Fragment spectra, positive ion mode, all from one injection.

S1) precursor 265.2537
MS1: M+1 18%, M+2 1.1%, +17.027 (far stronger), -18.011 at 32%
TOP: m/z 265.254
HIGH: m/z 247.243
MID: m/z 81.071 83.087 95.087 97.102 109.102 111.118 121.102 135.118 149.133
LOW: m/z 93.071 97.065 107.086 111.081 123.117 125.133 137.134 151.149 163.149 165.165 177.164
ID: Fragment formulas: 247.243 C18H31+, 97.102 C7H13+. Composition C18H33O+; not identified further. Confidence 1.00. Observed at 3.2 min. CE 25.

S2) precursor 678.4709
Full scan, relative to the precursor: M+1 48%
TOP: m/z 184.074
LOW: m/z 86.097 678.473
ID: Composition C35H69NO9P+; not identified further. Confidence 0.98. Observed at 3.2 min. CE 25.

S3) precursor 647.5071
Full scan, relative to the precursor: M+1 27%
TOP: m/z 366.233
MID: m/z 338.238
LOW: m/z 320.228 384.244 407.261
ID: No annotation. Observed at 3.3 min. CE 25.

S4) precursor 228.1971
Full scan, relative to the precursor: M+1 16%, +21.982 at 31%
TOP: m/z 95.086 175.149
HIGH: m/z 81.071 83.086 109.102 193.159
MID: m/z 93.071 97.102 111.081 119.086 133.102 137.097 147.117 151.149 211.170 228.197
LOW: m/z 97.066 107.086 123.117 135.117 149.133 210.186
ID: Composition C13H26NO2+; not identified further. Likely class: Fatty Acyls. Confidence 1.00. Observed at 3.3 min. CE 25.

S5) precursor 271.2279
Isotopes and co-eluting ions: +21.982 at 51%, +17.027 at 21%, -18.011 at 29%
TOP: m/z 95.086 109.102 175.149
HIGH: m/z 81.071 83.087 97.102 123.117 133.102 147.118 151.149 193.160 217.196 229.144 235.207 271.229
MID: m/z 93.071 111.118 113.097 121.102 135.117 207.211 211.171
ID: Peaks explained: 175.149 C13H19+, 133.102 C10H13+, 109.102 C8H13+, 97.102 C7H13+, 95.086 C7H11+, 83.087 C6H11+. Composition C16H31O3+; not identified further. Confidence 0.99. Observed at 3.3 min. CE 25.

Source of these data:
Instrument: Thermo Q Exactive Plus Orbitrap
Run type: pooled QC
Method: positive mode, reversed phase C18
Run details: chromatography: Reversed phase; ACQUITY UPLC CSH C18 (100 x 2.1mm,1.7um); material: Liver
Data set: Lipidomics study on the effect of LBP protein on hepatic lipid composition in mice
